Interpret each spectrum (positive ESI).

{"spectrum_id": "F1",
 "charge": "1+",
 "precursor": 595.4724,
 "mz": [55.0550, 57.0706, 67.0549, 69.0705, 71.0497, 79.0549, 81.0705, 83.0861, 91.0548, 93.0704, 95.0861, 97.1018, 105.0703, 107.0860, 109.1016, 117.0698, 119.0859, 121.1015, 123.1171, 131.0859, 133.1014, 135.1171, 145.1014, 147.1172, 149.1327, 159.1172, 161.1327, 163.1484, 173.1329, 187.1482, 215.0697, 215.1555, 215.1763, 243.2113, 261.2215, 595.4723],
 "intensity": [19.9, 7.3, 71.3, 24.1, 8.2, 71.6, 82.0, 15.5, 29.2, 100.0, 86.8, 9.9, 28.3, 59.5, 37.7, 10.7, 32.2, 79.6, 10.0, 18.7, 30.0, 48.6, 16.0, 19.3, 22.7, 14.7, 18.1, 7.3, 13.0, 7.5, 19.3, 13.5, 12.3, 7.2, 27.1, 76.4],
 "ion": ["C4H7+", "C4H9+", "C5H7+", "C5H9+", "C4H7O+", "C6H7+", "C6H9+", "C6H11+", "C7H7+", "C7H9+", "C7H11+", "C7H13+", "C8H9+", "C8H11+", "C8H13+", "C9H9+", "C9H11+", "C9H13+", "C9H15+", "C10H11+", "C10H13+", "C10H15+", "C11H13+", "C11H15+", "C11H17+", "C12H15+", "C12H17+", "C12H19+", "C13H17+", "C14H19+", "", "", "", "C18H27+", "C18H29O+", "C39H63O4+ precursor"]}
-> The ion is C39H63O4+. Class: Glycerolipids. RT 12.7 min.

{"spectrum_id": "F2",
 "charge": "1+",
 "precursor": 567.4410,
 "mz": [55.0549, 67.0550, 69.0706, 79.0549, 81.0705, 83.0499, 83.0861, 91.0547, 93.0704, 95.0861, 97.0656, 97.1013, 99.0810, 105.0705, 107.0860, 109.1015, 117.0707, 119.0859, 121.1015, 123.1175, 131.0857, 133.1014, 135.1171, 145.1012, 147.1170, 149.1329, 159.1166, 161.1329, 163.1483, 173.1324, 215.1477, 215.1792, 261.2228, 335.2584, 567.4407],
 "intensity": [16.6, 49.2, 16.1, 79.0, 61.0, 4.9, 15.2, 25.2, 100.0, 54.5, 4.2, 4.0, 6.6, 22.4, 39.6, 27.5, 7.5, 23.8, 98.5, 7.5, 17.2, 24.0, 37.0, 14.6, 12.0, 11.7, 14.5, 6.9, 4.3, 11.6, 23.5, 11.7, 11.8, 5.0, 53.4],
 "ion": ["C4H7+", "C5H7+", "C5H9+", "C6H7+", "C6H9+", "C5H7O+", "C6H11+", "C7H7+", "C7H9+", "C7H11+", "C6H9O+", "C7H13+", "C6H11O+", "C8H9+", "C8H11+", "C8H13+", "C9H9+", "C9H11+", "C9H13+", "C9H15+", "C10H11+", "C10H13+", "C10H15+", "C11H13+", "C11H15+", "C11H17+", "C12H15+", "C12H17+", "C12H19+", "C13H17+", "", "", "C18H29O+", "C21H35O3+", "C37H59O4+ precursor"]}
-> The ion is C37H59O4+. RT 12.7 min.

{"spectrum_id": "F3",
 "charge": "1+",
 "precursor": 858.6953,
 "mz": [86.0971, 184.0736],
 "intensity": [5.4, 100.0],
 "ion": ["C5H12N+", "C5H15NO4P+"]}
-> [M+H]+ of PC 41:1, C49H96NO8P (rule-based lipid annotation). RT 12.8 min.

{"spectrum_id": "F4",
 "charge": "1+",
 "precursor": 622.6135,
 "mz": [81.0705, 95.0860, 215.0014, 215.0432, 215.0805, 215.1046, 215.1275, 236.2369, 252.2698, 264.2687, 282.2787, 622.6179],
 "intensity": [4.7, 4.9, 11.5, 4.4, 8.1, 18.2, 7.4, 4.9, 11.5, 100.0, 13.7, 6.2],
 "ion": ["C6H9+", "C7H11+", "", "", "", "", "", "", "C17H34N+", "C18H34N+", "", "C40H80NO3+ precursor"]}
-> ceramide; Cer 18:1;O2/22:0; C40H79NO3; [M+H]+. RT 12.8 min.

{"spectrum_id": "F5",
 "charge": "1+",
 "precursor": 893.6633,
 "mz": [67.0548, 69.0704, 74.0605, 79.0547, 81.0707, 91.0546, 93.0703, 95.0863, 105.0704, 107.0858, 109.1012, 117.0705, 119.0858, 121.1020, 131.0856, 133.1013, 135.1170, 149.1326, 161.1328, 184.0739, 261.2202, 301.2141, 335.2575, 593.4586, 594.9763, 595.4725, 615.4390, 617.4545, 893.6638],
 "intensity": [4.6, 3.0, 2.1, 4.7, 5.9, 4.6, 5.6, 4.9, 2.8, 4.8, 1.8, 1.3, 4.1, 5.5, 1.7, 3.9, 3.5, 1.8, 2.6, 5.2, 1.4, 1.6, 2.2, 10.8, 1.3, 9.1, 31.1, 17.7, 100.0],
 "ion": ["C5H7+", "C5H9+", "", "C6H7+", "C6H9+", "C7H7+", "C7H9+", "C7H11+", "C8H9+", "C8H11+", "C8H13+", "C9H9+", "C9H11+", "C9H13+", "C10H11+", "C10H13+", "C10H15+", "C11H17+", "C12H17+", "C9H12O4+•", "C16H30NaO+", "C18H30NaO2+", "C19H36NaO3+", "", "", "", "C39H60NaO4+", "C39H62NaO4+", "C57H90NaO6+ precursor"]}
-> C57H90NaO6+; most likely C57H90O6 as [M+Na]+. No structure assigned. Class: Glycerolipids. RT 12.8 min.

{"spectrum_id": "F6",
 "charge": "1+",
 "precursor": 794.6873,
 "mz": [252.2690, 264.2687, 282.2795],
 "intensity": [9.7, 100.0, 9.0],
 "ion": ["C17H34N+", "C18H34N+", "C18H36NO+"]}
-> C48H92NO7+; most likely C48H93NO8 as [M+H-H2O]+. No structure assigned. Class: Sphingolipids. RT 12.8 min.

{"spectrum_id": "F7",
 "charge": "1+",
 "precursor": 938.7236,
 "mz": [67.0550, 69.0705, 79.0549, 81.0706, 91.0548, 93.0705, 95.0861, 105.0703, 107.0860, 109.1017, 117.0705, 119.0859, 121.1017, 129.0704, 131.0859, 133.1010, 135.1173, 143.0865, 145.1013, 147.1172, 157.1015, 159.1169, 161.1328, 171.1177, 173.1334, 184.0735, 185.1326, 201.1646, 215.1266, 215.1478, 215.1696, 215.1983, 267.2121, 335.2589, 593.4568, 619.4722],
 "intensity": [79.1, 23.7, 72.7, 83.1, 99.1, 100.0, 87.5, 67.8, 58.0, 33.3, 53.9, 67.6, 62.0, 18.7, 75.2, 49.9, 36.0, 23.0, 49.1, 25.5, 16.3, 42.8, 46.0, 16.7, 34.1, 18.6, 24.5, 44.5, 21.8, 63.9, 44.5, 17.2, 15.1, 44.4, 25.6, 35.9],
 "ion": ["C5H7+", "C5H9+", "C6H7+", "C6H9+", "C7H7+", "C7H9+", "C7H11+", "C8H9+", "C8H11+", "C8H13+", "C9H9+", "C9H11+", "C9H13+", "C10H9+", "C10H11+", "C10H13+", "C10H15+", "C11H11+", "C11H13+", "C11H15+", "C12H13+", "C12H15+", "C12H17+", "C13H15+", "C13H17+", "C9H12O4+•", "C14H17+", "C15H21+", "", "", "", "", "C20H27+", "C21H35O3+", "C39H61O4+", "C41H63O4+"]}
-> C61H96NO6+; most likely C61H92O6 as [M+NH4]+. No structure assigned. Class: Glycerolipids. RT 12.9 min.

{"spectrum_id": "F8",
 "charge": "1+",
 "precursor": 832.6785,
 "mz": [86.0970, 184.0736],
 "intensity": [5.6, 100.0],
 "ion": ["C5H12N+", "C5H15NO4P+"]}
-> Lipid PC 39:0 (C47H94NO8P, [M+H]+); chains and positions are not fixed. RT 12.9 min.

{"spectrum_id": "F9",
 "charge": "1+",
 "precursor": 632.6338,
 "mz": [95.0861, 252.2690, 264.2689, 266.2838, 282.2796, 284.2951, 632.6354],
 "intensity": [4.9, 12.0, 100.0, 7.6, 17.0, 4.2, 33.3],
 "ion": ["C7H11+", "C17H34N+", "C18H34N+", "", "C18H36NO+", "C18H38NO+", "C42H82NO2+ precursor"]}
-> ceramide; Cer 18:1;O2/24:0; C42H83NO3; [M+H-H2O]+. RT 12.9 min.

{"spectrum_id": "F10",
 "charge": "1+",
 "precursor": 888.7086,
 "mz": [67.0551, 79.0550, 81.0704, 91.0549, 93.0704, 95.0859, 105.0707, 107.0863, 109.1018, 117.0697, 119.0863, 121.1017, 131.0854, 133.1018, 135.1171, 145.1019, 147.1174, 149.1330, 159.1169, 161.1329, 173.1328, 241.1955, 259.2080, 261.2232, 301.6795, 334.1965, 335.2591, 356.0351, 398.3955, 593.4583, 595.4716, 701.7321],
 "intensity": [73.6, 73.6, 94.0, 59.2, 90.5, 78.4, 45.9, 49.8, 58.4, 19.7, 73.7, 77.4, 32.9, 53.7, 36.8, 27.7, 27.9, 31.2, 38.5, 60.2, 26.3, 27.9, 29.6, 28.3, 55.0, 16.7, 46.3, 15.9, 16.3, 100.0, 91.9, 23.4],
 "ion": ["C5H7+", "C6H7+", "C6H9+", "C7H7+", "C7H9+", "C7H11+", "C8H9+", "C8H11+", "C8H13+", "C9H9+", "C9H11+", "C9H13+", "C10H11+", "C10H13+", "C10H15+", "C11H13+", "C11H15+", "C11H17+", "C12H15+", "C12H17+", "C13H17+", "C18H25+", "", "C18H29O+", "", "", "C21H35O3+", "", "", "C39H61O4+", "", ""]}
-> Level 3: TG 54:10 | C57H90O6 | [M+NH4]+. RT 12.9 min.

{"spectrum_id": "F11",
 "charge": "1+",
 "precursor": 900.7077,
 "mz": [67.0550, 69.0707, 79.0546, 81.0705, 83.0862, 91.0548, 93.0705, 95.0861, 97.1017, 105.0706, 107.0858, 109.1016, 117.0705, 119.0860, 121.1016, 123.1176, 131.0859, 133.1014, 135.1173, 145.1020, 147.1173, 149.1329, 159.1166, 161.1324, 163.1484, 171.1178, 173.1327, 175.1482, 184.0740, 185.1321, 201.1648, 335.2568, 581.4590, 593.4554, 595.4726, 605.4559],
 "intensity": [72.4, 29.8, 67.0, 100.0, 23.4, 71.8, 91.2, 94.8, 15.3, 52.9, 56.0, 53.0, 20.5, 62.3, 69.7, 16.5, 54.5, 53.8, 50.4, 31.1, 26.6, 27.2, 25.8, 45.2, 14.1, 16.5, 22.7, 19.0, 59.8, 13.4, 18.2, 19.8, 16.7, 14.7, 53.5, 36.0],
 "ion": ["C5H7+", "C5H9+", "C6H7+", "C6H9+", "C6H11+", "C7H7+", "C7H9+", "C7H11+", "C7H13+", "C8H9+", "C8H11+", "C8H13+", "C9H9+", "C9H11+", "C9H13+", "C9H15+", "C10H11+", "C10H13+", "C10H15+", "C11H13+", "C11H15+", "C11H17+", "C12H15+", "C12H17+", "C12H19+", "C13H15+", "C13H17+", "C13H19+", "", "", "C15H21+", "", "C38H61O4+", "", "C39H63O4+", ""]}
-> Level 3: TG 55:11 | C58H90O6 | [M+NH4]+. RT 12.9 min.

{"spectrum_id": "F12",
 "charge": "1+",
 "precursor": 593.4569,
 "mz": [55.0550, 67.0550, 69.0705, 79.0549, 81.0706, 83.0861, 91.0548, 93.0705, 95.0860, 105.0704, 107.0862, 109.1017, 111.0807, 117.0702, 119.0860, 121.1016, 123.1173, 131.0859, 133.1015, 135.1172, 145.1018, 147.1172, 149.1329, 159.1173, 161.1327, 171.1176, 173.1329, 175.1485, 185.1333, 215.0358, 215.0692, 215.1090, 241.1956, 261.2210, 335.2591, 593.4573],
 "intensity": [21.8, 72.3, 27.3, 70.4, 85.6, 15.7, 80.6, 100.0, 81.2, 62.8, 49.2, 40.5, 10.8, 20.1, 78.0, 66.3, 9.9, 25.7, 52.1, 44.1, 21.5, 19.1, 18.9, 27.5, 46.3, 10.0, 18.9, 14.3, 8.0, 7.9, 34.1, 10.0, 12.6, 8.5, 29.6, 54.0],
 "ion": ["C4H7+", "C5H7+", "C5H9+", "C6H7+", "C6H9+", "C6H11+", "C7H7+", "C7H9+", "C7H11+", "C8H9+", "C8H11+", "C8H13+", "C7H11O+", "C9H9+", "C9H11+", "C9H13+", "C9H15+", "C10H11+", "C10H13+", "C10H15+", "C11H13+", "C11H15+", "C11H17+", "C12H15+", "C12H17+", "C13H15+", "C13H17+", "C13H19+", "C14H17+", "", "", "", "C18H25+", "", "C21H35O3+", "C39H61O4+ precursor"]}
-> The ion is C39H61O4+. RT 12.9 min.

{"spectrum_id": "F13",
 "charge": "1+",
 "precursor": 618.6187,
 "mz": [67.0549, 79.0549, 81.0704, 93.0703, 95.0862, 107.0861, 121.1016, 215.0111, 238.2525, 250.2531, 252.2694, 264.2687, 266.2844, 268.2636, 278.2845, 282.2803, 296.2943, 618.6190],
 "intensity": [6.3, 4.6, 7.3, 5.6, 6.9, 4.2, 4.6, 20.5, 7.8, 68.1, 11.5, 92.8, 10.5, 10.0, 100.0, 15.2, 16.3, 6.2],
 "ion": ["C5H7+", "C6H7+", "C6H9+", "C7H9+", "C7H11+", "C8H11+", "C9H13+", "", "", "C17H32N+", "C17H34N+", "C18H34N+", "C18H36N+", "C17H34NO+", "C19H36N+", "C18H36NO+", "", "C41H80NO2+ precursor"]}
-> Lipid: Cer 41:1;O2 (C41H81NO3, [M+H-H2O]+). RT 12.9 min.

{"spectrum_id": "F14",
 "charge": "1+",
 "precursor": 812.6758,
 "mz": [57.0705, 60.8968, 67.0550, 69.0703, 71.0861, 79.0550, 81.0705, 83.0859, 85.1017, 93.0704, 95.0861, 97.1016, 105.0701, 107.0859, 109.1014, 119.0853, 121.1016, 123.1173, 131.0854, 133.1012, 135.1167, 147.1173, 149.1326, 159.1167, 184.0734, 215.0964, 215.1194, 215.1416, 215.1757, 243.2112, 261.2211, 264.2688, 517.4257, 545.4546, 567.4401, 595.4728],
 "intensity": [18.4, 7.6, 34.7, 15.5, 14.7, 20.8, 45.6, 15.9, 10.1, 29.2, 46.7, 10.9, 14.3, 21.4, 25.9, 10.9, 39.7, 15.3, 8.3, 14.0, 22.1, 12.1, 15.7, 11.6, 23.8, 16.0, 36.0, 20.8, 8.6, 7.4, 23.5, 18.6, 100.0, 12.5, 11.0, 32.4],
 "ion": ["C4H9+", "", "C5H7+", "C5H9+", "C5H11+", "C6H7+", "C6H9+", "C6H11+", "C6H13+", "C7H9+", "C7H11+", "C7H13+", "C8H9+", "C8H11+", "C8H13+", "C9H11+", "C9H13+", "C9H15+", "C10H11+", "C10H13+", "C10H15+", "C11H15+", "C11H17+", "C12H15+", "", "", "", "", "", "C18H27+", "", "C18H34N+", "C33H57O4+", "", "", "C39H63O4+"]}
-> [M+NH4]+ of TG 48:6, C51H86O6 (rule-based lipid annotation). RT 12.9 min.

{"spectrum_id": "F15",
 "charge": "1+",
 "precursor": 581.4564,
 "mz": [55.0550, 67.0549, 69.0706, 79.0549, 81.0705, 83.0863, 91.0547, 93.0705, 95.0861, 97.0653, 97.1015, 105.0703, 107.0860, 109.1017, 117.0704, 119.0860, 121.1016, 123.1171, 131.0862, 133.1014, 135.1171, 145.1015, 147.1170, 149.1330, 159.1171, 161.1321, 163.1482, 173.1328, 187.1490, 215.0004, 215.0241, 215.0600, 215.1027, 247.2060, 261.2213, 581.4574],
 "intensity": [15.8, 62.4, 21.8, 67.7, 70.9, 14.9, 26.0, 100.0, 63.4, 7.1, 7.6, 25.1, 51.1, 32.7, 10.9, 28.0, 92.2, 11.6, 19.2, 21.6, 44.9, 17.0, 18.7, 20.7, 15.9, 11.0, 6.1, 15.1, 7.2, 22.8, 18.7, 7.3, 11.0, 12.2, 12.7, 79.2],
 "ion": ["C4H7+", "C5H7+", "C5H9+", "C6H7+", "C6H9+", "C6H11+", "C7H7+", "C7H9+", "C7H11+", "C6H9O+", "C7H13+", "C8H9+", "C8H11+", "C8H13+", "C9H9+", "C9H11+", "C9H13+", "C9H15+", "C10H11+", "C10H13+", "C10H15+", "C11H13+", "C11H15+", "C11H17+", "C12H15+", "", "C12H19+", "C13H17+", "C14H19+", "", "", "", "", "C17H27O+", "", "C38H61O4+ precursor"]}
-> The ion is C38H61O4+. Class: Glycerolipids. RT 13.0 min.

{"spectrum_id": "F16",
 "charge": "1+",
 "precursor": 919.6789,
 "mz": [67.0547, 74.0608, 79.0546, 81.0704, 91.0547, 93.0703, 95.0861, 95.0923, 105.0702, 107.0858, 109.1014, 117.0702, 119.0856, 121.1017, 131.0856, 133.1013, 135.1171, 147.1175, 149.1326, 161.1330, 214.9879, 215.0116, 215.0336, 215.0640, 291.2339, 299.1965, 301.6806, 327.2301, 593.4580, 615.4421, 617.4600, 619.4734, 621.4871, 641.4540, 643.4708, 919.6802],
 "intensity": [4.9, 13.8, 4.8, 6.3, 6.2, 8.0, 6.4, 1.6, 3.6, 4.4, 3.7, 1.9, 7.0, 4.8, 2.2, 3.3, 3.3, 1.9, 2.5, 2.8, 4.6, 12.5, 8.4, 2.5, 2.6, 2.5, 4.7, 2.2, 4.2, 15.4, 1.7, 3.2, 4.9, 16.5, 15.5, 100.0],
 "ion": ["C5H7+", "", "C6H7+", "C6H9+", "C7H7+", "C7H9+", "C7H11+", "", "C8H9+", "C8H11+", "C8H13+", "C9H9+", "C9H11+", "C9H13+", "C10H11+", "C10H13+", "C10H15+", "C11H15+", "C11H17+", "C12H17+", "", "", "", "", "C19H31O2+", "", "", "C20H32NaO2+", "", "", "C41H61O4+", "", "C39H66NaO4+", "C41H62NaO4+", "C41H64NaO4+", "C59H92NaO6+ precursor"]}
-> Best ion formula, uncertain: C59H92NaO6+. RT 13.0 min.

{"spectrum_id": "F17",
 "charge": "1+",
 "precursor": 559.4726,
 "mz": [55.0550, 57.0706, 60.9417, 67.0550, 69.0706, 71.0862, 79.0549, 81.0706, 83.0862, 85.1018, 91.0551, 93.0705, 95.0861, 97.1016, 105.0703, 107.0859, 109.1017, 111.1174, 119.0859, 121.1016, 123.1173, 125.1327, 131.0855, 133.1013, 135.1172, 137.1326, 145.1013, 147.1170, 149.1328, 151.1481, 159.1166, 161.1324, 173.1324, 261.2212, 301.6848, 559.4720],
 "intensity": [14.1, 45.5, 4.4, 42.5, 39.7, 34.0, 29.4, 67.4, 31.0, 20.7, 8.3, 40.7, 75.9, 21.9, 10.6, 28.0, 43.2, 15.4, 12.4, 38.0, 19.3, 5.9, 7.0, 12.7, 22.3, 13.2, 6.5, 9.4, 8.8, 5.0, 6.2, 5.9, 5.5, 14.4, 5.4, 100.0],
 "ion": ["C4H7+", "C4H9+", "", "C5H7+", "C5H9+", "C5H11+", "C6H7+", "C6H9+", "C6H11+", "C6H13+", "C7H7+", "C7H9+", "C7H11+", "C7H13+", "C8H9+", "C8H11+", "C8H13+", "C8H15+", "C9H11+", "C9H13+", "C9H15+", "C9H17+", "C10H11+", "C10H13+", "C10H15+", "C10H17+", "C11H13+", "C11H15+", "C11H17+", "C11H19+", "C12H15+", "C12H17+", "C13H17+", "", "", "C36H63O4+ precursor"]}
-> Best ion formula, uncertain: C36H63O4+. RT 13.0 min.

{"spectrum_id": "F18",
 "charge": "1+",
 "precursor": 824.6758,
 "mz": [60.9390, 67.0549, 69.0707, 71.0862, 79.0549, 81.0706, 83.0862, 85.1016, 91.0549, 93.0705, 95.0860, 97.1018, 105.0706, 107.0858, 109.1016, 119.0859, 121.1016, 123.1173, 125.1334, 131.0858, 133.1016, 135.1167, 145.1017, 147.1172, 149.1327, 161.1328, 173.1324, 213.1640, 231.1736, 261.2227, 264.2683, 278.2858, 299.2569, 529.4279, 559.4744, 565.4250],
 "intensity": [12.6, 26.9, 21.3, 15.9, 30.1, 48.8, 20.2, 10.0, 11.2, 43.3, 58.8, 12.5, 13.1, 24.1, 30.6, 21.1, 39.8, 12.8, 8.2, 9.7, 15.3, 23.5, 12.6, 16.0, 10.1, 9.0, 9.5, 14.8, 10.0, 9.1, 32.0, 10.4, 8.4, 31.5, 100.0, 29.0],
 "ion": ["", "C5H7+", "C5H9+", "C5H11+", "C6H7+", "C6H9+", "C6H11+", "C6H13+", "C7H7+", "C7H9+", "C7H11+", "C7H13+", "C8H9+", "C8H11+", "C8H13+", "C9H11+", "C9H13+", "C9H15+", "C9H17+", "C10H11+", "C10H13+", "C10H15+", "C11H13+", "C11H15+", "C11H17+", "C12H17+", "C13H17+", "C16H21+", "", "C18H29O+", "", "C19H36N+", "", "C34H57O4+", "C36H63O4+", ""]}
-> Lipid: TG 49:7 (C52H86O6, [M+NH4]+). Sum composition; the individual chains are not resolved. RT 13.0 min.

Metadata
Species: Danio rerio
Mass spectrometer: Thermo Q Exactive HF-X Orbitrap
Method: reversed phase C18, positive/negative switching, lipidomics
Time: 4 weeks
Genotype: wild type
Material: muscle
Sample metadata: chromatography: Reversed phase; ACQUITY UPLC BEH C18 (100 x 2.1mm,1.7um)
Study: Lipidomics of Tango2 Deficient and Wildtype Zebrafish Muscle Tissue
